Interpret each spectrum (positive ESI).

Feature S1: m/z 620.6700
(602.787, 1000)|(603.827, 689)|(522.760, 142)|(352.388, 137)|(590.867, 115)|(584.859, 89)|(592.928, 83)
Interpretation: Unknown. tR 69.6 min.

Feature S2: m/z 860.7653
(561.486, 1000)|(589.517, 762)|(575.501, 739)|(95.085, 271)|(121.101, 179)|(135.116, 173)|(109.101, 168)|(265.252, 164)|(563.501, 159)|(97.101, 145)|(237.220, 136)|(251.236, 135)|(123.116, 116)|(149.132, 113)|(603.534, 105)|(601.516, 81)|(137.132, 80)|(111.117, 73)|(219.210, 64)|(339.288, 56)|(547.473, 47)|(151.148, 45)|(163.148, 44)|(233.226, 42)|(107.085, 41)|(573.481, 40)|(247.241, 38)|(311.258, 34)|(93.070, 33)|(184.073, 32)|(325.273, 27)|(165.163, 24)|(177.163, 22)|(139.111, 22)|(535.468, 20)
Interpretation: Level 3: TG 51:3 | C54H98O6 | [M+NH4]+. tR 70.4 min.
Assigned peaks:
95.085 C7H11+
97.101 C7H13+
107.085 C8H11+
109.101 C8H13+
111.117 C8H15+
121.101 C9H13+
123.116 C9H15+
135.116 C10H15+
137.132 C10H17+
149.132 C11H17+
151.148 C11H19+
163.148 C12H19+
219.210 C16H27+
233.226 C17H29+
237.220 C16H29O+
251.236 C17H31O+
265.252 C18H33O+
339.288 C21H39O3+
547.473 C35H63O4+
561.486 C36H65O4+
563.501 C36H67O4+
575.501 C37H67O4+
589.517 C38H69O4+
601.516 C39H69O4+
603.534 C39H71O4+

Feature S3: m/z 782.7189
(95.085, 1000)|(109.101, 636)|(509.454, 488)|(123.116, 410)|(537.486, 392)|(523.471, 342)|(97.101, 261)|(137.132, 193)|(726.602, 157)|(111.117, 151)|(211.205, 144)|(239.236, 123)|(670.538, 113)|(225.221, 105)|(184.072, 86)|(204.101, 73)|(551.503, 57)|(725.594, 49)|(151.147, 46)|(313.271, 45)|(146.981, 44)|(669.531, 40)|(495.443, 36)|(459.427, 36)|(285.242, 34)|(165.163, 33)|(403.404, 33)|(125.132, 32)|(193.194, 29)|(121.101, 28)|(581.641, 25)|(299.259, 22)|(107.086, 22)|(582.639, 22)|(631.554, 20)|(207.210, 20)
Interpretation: [M+NH4]+ of TG 45:0, C48H92O6 (rule-based lipid annotation). tR 70.3 min.
Assigned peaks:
95.085 C7H11+
97.101 C7H13+
109.101 C8H13+
111.117 C8H15+
123.116 C9H15+
137.132 C10H17+
151.147 C11H19+
204.101 C12H14NO2+
211.205 C14H27O+
225.221 C15H29O+
239.236 C16H31O+
313.271 C19H37O3+
509.454 C32H61O4+
523.471 C33H63O4+
537.486 C34H65O4+
551.503 C35H67O4+

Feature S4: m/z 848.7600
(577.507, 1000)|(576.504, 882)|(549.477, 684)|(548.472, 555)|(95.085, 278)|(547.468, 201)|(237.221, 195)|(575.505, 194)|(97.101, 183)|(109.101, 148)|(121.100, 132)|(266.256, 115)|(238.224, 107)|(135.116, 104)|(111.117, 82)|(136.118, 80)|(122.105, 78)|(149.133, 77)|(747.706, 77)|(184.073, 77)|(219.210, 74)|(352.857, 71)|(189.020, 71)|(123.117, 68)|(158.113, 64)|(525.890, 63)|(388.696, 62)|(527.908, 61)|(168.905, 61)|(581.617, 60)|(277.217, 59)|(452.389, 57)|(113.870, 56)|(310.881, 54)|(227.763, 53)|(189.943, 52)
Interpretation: The ion is C53H102NO6+. Likely class: Glycerolipids. Confidence 0.98. tR 69.9 min.
Assigned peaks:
95.085 C7H11+
97.101 C7H13+
109.101 C8H13+
111.117 C8H15+
121.100 C9H13+
123.117 C9H15+
135.116 C10H15+
149.133 C11H17+
219.210 C16H27+
237.221 C16H29O+
277.217 C18H29O2+
452.389 C31H50NO+
547.468 C35H63O4+
549.477 C34H63NO4+•
575.505 C37H67O4+
577.507 C36H67NO4+•

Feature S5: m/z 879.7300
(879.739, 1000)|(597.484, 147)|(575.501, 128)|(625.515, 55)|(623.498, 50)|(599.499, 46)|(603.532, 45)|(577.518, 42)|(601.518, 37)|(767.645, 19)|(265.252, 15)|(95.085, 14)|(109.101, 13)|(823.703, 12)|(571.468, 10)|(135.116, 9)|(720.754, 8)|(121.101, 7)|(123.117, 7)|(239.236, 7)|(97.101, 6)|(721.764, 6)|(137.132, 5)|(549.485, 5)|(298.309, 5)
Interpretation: Likely formula C55H100O6 ([M+Na]+, ion C55H100NaO6+). Likely class: Glycerolipids. Confidence 0.98. tR 71.0 min.
Assigned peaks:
95.085 C7H11+
97.101 C7H13+
109.101 C8H13+
121.101 C9H13+
123.117 C9H15+
135.116 C10H15+
239.236 C16H31O+
265.252 C18H33O+
623.498 C39H68NaO4+
879.739 precursor

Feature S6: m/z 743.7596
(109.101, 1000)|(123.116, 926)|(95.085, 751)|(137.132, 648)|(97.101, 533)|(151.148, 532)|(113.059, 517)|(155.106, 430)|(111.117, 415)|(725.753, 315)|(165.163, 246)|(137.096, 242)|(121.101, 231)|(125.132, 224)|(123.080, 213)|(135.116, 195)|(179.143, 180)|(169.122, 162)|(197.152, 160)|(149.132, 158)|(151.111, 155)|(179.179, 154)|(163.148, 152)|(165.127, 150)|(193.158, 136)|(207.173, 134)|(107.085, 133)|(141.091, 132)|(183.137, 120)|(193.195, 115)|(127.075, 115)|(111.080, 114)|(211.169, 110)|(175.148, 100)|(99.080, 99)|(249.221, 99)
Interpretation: Formula only (level 4): C51H98O2, [M+H]+. tR 70.5 min.
Assigned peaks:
95.085 C7H11+
97.101 C7H13+
99.080 C6H11O+
107.085 C8H11+
109.101 C8H13+
111.080 C7H11O+
111.117 C8H15+
113.059 C6H9O2+
121.101 C9H13+
123.080 C8H11O+
123.116 C9H15+
125.132 C9H17+
127.075 C7H11O2+
135.116 C10H15+
137.096 C9H13O+
137.132 C10H17+
141.091 C8H13O2+
149.132 C11H17+
151.111 C10H15O+
151.148 C11H19+
155.106 C9H15O2+
163.148 C12H19+
165.127 C11H17O+
165.163 C12H21+
169.122 C10H17O2+
175.148 C13H19+
179.143 C12H19O+
179.179 C13H23+
183.137 C11H19O2+
193.158 C13H21O+
193.195 C14H25+
197.152 C12H21O2+
207.173 C14H23O+
211.169 C13H23O2+
249.221 C17H29O+
725.753 C51H97O+ (H2O lost)

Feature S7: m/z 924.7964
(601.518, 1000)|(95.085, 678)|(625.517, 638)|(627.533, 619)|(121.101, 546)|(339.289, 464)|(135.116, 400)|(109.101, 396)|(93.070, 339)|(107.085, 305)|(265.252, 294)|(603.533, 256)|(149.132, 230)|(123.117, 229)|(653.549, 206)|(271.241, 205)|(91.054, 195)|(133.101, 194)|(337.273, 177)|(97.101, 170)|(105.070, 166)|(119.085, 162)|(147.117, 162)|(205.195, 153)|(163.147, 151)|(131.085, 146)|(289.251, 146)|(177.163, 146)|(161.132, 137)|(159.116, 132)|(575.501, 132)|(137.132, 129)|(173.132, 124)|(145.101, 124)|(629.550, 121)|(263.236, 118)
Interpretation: Level 3: TG 56:6 | C59H102O6 | [M+NH4]+. tR 70.7 min.
Assigned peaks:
91.054 C7H7+
93.070 C7H9+
95.085 C7H11+
97.101 C7H13+
105.070 C8H9+
107.085 C8H11+
109.101 C8H13+
119.085 C9H11+
121.101 C9H13+
123.117 C9H15+
131.085 C10H11+
133.101 C10H13+
135.116 C10H15+
137.132 C10H17+
145.101 C11H13+
147.117 C11H15+
149.132 C11H17+
159.116 C12H15+
161.132 C12H17+
163.147 C12H19+
173.132 C13H17+
177.163 C13H21+
205.195 C15H25+
263.236 C18H31O+
265.252 C18H33O+
271.241 C20H31+
289.251 C20H33O+
337.273 C21H37O3+
339.289 C21H39O3+
575.501 C37H67O4+
601.518 C39H69O4+
603.533 C39H71O4+
625.517 C41H69O4+
627.533 C41H71O4+
629.550 C41H73O4+
653.549 C43H73O4+

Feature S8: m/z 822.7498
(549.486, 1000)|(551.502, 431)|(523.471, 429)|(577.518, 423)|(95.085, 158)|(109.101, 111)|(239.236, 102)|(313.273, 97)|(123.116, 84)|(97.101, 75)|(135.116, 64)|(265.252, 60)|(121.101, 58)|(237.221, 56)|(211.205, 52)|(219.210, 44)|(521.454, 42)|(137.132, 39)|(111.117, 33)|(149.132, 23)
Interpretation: [M+NH4]+ of TG 48:1, C51H96O6 (rule-based lipid annotation). tR 70.9 min.
Assigned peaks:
95.085 C7H11+
97.101 C7H13+
109.101 C8H13+
121.101 C9H13+
123.116 C9H15+
135.116 C10H15+
211.205 C14H27O+
219.210 C16H27+
237.221 C16H29O+
239.236 C16H31O+
265.252 C18H33O+
313.273 C19H37O3+
521.454 C33H61O4+
523.471 C33H63O4+
549.486 C35H65O4+
551.502 C35H67O4+
577.518 C37H69O4+

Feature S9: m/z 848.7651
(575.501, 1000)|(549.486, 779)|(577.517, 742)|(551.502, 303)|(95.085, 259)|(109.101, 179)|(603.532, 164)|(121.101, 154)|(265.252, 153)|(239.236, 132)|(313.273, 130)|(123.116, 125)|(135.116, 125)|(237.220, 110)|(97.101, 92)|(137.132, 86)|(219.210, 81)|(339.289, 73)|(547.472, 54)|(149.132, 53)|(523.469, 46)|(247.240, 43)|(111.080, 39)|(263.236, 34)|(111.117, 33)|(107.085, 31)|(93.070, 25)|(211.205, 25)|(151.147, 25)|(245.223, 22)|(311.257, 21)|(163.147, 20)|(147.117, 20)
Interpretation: triacylglycerol; TG 50:2; C53H98O6; [M+NH4]+. tR 71.0 min.
Assigned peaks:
95.085 C7H11+
97.101 C7H13+
109.101 C8H13+
121.101 C9H13+
123.116 C9H15+
135.116 C10H15+
137.132 C10H17+
149.132 C11H17+
219.210 C16H27+
237.220 C16H29O+
239.236 C16H31O+
247.240 C18H31+
265.252 C18H33O+
313.273 C19H37O3+
339.289 C21H39O3+
523.469 C33H63O4+
547.472 C35H63O4+
549.486 C35H65O4+
551.502 C35H67O4+
575.501 C37H67O4+
577.517 C37H69O4+
603.532 C39H71O4+

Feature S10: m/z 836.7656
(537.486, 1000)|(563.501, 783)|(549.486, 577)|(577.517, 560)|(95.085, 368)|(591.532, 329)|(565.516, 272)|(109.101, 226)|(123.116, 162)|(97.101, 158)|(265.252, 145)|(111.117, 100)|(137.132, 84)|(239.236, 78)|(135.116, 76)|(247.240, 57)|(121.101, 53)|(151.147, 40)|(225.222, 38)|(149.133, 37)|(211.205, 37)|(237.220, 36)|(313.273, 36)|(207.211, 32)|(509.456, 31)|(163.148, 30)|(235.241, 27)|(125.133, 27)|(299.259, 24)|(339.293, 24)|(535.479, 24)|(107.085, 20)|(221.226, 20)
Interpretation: [M+NH4]+ of TG 49:1, C52H98O6 (rule-based lipid annotation). tR 71.0 min.
Assigned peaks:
95.085 C7H11+
97.101 C7H13+
109.101 C8H13+
111.117 C8H15+
121.101 C9H13+
123.116 C9H15+
135.116 C10H15+
137.132 C10H17+
239.236 C16H31O+
247.240 C18H31+
265.252 C18H33O+
537.486 C34H65O4+
549.486 C35H65O4+
563.501 C36H67O4+
565.516 C36H69O4+
577.517 C37H69O4+
591.532 C38H71O4+

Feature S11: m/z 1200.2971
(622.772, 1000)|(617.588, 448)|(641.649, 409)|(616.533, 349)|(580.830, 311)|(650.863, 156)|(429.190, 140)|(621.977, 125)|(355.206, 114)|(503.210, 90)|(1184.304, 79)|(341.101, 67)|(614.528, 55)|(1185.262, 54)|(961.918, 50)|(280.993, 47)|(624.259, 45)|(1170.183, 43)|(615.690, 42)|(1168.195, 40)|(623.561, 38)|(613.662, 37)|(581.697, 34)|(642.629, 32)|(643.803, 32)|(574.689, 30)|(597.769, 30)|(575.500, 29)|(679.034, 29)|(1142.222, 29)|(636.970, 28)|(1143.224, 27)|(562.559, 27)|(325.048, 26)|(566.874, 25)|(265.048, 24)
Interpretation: No annotation. tR 69.8 min.

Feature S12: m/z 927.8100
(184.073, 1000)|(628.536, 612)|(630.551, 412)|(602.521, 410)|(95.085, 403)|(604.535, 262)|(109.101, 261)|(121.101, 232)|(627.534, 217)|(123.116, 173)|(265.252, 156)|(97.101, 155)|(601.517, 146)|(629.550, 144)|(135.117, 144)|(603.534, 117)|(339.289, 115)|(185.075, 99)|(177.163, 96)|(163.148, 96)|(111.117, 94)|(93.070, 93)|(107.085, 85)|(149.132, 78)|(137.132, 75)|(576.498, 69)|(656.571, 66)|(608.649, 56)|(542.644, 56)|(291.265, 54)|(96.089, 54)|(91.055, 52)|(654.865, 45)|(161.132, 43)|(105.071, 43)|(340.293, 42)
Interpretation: Formula only (level 4): C58H103NO6, [M+NH4]+. tR 71.0 min.
Assigned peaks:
91.055 C7H7+
93.070 C7H9+
95.085 C7H11+
97.101 C7H13+
105.071 C8H9+
107.085 C8H11+
109.101 C8H13+
111.117 C8H15+
121.101 C9H13+
123.116 C9H15+
135.117 C10H15+
137.132 C10H17+
149.132 C11H17+
161.132 C12H17+
163.148 C12H19+
177.163 C13H21+
184.073 C9H12O4+•
265.252 C18H33O+
291.265 C15H35N2O3+
339.289 C21H39O3+
576.498 C36H66NO4+
603.534 C39H71O4+
627.534 C41H71O4+
629.550 C41H73O4+

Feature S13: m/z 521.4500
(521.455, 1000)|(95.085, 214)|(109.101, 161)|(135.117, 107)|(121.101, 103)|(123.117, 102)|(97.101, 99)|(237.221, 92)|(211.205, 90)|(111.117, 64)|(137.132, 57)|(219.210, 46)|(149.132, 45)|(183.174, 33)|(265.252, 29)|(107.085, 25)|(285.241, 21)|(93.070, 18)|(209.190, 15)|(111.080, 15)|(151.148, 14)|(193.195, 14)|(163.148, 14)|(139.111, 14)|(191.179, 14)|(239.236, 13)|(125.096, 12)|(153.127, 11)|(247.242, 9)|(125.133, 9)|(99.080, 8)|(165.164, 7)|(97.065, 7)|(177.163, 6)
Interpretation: Likely formula C33H62O5 ([M+H-H2O]+, ion C33H61O4+). Likely class: Glycerolipids. Confidence 0.95. tR 70.0 min.
Assigned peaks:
93.070 C7H9+
95.085 C7H11+
97.101 C7H13+
107.085 C8H11+
109.101 C8H13+
111.080 C7H11O+
111.117 C8H15+
121.101 C9H13+
123.117 C9H15+
125.096 C8H13O+
125.133 C9H17+
135.117 C10H15+
137.132 C10H17+
139.111 C9H15O+
149.132 C11H17+
151.148 C11H19+
153.127 C10H17O+
163.148 C12H19+
183.174 C12H23O+
191.179 C14H23+
193.195 C14H25+
209.190 C14H25O+
211.205 C14H27O+
219.210 C16H27+
237.221 C16H29O+
239.236 C16H31O+
247.242 C18H31+
265.252 C18H33O+
285.241 C17H33O3+
521.455 precursor

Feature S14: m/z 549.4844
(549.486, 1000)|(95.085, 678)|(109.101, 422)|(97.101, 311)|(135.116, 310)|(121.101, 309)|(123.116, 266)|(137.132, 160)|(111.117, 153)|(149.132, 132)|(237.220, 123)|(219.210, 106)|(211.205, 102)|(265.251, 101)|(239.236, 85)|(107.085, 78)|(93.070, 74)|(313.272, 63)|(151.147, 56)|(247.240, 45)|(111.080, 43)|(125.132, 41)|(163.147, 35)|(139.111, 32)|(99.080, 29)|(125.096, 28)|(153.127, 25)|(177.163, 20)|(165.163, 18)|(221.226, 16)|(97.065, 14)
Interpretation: Likely formula C35H66O5 ([M+H-H2O]+, ion C35H65O4+). Likely class: Glycerolipids. Confidence 0.92. tR 70.9 min.
Assigned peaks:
93.070 C7H9+
95.085 C7H11+
97.101 C7H13+
99.080 C6H11O+
107.085 C8H11+
109.101 C8H13+
111.080 C7H11O+
111.117 C8H15+
121.101 C9H13+
123.116 C9H15+
125.096 C8H13O+
125.132 C9H17+
135.116 C10H15+
137.132 C10H17+
139.111 C9H15O+
149.132 C11H17+
151.147 C11H19+
163.147 C12H19+
211.205 C14H27O+
219.210 C16H27+
237.220 C16H29O+
239.236 C16H31O+
247.240 C18H31+
265.251 C18H33O+
313.272 C19H37O3+
549.486 precursor

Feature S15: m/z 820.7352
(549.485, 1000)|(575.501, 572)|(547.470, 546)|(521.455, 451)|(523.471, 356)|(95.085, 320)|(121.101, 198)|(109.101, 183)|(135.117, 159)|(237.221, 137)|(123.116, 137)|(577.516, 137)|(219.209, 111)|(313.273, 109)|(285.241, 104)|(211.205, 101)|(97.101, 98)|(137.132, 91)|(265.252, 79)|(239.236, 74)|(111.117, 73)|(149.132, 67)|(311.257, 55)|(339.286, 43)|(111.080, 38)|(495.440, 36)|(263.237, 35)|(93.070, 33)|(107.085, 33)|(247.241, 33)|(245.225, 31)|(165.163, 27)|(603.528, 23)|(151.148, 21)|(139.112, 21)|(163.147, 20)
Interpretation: Lipid: TG 48:2 (C51H94O6, [M+NH4]+). tR 70.2 min.
Assigned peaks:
95.085 C7H11+
97.101 C7H13+
109.101 C8H13+
111.117 C8H15+
121.101 C9H13+
123.116 C9H15+
135.117 C10H15+
137.132 C10H17+
149.132 C11H17+
211.205 C14H27O+
219.209 C16H27+
237.221 C16H29O+
239.236 C16H31O+
265.252 C18H33O+
285.241 C17H33O3+
311.257 C19H35O3+
313.273 C19H37O3+
339.286 C21H39O3+
521.455 C33H61O4+
523.471 C33H63O4+
547.470 C35H63O4+
549.485 C35H65O4+
575.501 C37H67O4+
577.516 C37H69O4+

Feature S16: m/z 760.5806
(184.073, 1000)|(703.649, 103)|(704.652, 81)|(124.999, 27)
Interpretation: Lipid PC 34:1 (C42H82NO8P, [M+H]+); chains and positions are not fixed. Confidence 0.91. tR 69.8 min.
Assigned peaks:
184.073 C5H15NO4P+

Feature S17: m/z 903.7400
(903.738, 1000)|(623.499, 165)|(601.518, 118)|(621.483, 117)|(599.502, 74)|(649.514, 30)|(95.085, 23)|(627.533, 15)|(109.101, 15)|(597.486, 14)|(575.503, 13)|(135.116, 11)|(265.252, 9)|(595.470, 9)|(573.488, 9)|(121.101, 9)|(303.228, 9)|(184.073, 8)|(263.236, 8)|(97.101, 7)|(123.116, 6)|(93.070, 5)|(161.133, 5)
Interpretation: Likely formula C57H100O6 ([M+Na]+, ion C57H100NaO6+). Likely class: Glycerolipids. Confidence 0.94. tR 70.4 min.
Assigned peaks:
95.085 C7H11+
109.101 C8H13+
121.101 C9H13+
135.116 C10H15+
263.236 C18H31O+
265.252 C18H33O+
303.228 C18H32NaO2+
903.738 precursor

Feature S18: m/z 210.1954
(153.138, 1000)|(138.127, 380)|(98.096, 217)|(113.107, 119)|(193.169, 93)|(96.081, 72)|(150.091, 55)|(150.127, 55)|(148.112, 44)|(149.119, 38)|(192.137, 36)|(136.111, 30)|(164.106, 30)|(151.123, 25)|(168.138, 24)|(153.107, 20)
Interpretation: Likely formula C12H23N3 ([M+H]+, ion C12H24N3+). Confidence 0.85. tR 69.9 min.
Assigned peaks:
96.081 C6H10N+
98.096 C6H12N+
113.107 C6H13N2+ (C6H11N lost)
138.127 C9H16N+ (C3H8N2 lost)
150.127 C10H16N+ (C2H8N2 lost)
153.138 C9H17N2+ (C3H7N lost)
193.169 C12H21N2+ (NH3 lost)

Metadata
Organism: Homo sapiens
MS platform: LTQ Orbitrap Velos
Study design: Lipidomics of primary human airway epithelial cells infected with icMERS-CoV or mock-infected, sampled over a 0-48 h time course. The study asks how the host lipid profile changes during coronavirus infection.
Material: primary human airway epithelial cells
Time: 48 h
Treatment: mock infection
Method: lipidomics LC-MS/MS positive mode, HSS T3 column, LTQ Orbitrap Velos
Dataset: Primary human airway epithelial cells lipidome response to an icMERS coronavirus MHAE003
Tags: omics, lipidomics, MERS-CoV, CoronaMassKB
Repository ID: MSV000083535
